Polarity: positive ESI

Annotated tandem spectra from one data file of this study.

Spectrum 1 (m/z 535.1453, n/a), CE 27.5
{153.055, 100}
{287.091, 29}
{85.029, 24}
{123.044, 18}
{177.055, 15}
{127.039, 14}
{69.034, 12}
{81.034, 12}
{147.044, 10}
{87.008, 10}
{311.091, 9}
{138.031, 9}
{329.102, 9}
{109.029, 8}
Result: Level 3: related to the [M+H]+ ion of Maackiain-3-O-glucosyl-6''-O-malonate, O=C(O)CC(=O)OCC1OC(Oc2ccc3c(c2)OCC2c4cc5c(cc4OC32)OCO5)C(O)C(O)C1O, with +H2 (+2.0157 Da). That gives C25H26O13 ([M+H]+). The scaffold is a hypothesis.
Peak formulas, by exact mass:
- m/z 81.034 C5H5O+
- m/z 85.029 C4H5O2+
- m/z 123.044 C7H7O2+
- m/z 127.039 C6H7O3+
- m/z 147.044 C9H7O2+
- m/z 153.055 C8H9O3+
- m/z 177.055 C10H9O3+
- m/z 287.091 C16H15O5+
- m/z 311.091 C18H15O5+
- m/z 329.102 C18H17O6+

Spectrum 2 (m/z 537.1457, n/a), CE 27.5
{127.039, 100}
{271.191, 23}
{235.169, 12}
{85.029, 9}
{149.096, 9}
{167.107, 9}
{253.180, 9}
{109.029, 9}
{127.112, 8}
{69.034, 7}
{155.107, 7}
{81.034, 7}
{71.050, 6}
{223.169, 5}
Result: Tentative composition C21H29O16+.
Peak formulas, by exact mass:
- m/z 69.034 C4H5O+
- m/z 71.050 C4H7O+
- m/z 81.034 C5H5O+
- m/z 85.029 C4H5O2+
- m/z 109.029 C6H5O2+
- m/z 127.039 C6H7O3+
- m/z 127.112 C8H15O+
- m/z 149.096 C10H13O+
- m/z 155.107 C9H15O2+
- m/z 167.107 C10H15O2+
- m/z 223.169 C14H23O2+
- m/z 235.169 C15H23O2+
- m/z 253.180 C15H25O3+

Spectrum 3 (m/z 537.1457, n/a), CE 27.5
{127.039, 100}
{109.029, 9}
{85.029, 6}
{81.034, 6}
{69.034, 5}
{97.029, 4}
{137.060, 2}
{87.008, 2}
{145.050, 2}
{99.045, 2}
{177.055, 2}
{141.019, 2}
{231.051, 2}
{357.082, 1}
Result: Ion formula C21H29O16+; adduct and structure open.
Peak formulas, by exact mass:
- m/z 69.034 C4H5O+
- m/z 81.034 C5H5O+
- m/z 85.029 C4H5O2+
- m/z 97.029 C5H5O2+
- m/z 109.029 C6H5O2+
- m/z 127.039 C6H7O3+

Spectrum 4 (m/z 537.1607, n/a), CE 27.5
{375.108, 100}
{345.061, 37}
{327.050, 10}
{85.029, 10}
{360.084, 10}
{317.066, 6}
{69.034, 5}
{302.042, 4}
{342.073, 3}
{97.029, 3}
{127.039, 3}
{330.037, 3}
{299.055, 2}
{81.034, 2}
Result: Ion C25H29O13+, likely [M+H]+ of C25H28O13; structure open.
Peak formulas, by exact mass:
- m/z 69.034 C4H5O+
- m/z 85.029 C4H5O2+
- m/z 317.066 C16H13O7+
- m/z 327.050 C17H11O7+
- m/z 345.061 C17H13O8+ (C8H16O5 lost)
- m/z 360.084 C18H16O8+•
- m/z 375.108 C19H19O8+ (C6H10O5 lost)

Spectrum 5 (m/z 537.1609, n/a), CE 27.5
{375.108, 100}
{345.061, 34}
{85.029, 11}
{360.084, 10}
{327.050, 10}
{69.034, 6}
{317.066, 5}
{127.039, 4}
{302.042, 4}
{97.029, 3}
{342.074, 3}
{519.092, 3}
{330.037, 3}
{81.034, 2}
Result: Ion C25H29O13+, likely [M+H]+ of C25H28O13; structure open.
Peak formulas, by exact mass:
- m/z 69.034 C4H5O+
- m/z 85.029 C4H5O2+
- m/z 317.066 C16H13O7+
- m/z 327.050 C17H11O7+
- m/z 345.061 C17H13O8+ (C8H16O5 lost)
- m/z 360.084 C18H16O8+•
- m/z 375.108 C19H19O8+ (C6H10O5 lost)

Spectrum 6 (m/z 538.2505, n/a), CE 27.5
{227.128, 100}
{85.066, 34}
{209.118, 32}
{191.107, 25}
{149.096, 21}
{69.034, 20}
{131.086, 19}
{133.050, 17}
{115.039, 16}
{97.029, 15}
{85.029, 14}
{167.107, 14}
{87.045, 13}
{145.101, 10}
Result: Ion C23H40NO13+, likely [M+NH4]+ of C23H36O13; structure open.
Peak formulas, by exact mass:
- m/z 69.034 C4H5O+
- m/z 85.029 C4H5O2+
- m/z 85.066 C5H9O+
- m/z 87.045 C4H7O2+
- m/z 97.029 C5H5O2+
- m/z 115.039 C5H7O3+
- m/z 131.086 C10H11+
- m/z 133.050 C5H9O4+
- m/z 145.101 C11H13+
- m/z 149.096 C10H13O+
- m/z 167.107 C10H15O2+
- m/z 191.107 C12H15O2+
- m/z 209.118 C12H17O3+
- m/z 227.128 C12H19O4+
Possible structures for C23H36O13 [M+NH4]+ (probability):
- O=C(O)CC1CCC(=O)C1CC=CCCOC1OC(COC2OCC(O)(CO)C2O)C(O)C(O)C1O (in silico) 0.19
- something else 0.81

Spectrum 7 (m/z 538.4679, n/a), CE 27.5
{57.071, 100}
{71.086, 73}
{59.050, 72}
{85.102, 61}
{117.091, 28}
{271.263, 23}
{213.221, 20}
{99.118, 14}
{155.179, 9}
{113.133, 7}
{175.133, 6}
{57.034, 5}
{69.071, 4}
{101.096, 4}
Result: Ion C29H64NO7+, likely [M+NH4]+ of C29H60O7; structure open.
Peak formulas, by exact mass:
- m/z 57.034 C3H5O+
- m/z 57.071 C4H9+
- m/z 59.050 C3H7O+
- m/z 69.071 C5H9+
- m/z 71.086 C5H11+
- m/z 85.102 C6H13+
- m/z 99.118 C7H15+
- m/z 113.133 C8H17+
- m/z 117.091 C6H13O2+
- m/z 155.179 C11H23+
- m/z 175.133 C9H19O3+
- m/z 213.221 C14H29O+
- m/z 271.263 C17H35O2+

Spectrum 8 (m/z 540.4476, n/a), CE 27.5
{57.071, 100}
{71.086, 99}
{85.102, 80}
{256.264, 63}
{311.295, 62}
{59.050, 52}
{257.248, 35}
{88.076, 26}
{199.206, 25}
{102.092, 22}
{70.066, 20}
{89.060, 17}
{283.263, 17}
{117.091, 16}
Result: Ion formula C28H62NO8+; adduct and structure open.
Peak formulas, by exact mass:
- m/z 57.071 C4H9+
- m/z 59.050 C3H7O+
- m/z 71.086 C5H11+
- m/z 85.102 C6H13+
- m/z 117.091 C6H13O2+
- m/z 199.206 C13H27O+
- m/z 256.264 C16H34NO+
- m/z 257.248 C16H33O2+
- m/z 283.263 C18H35O2+
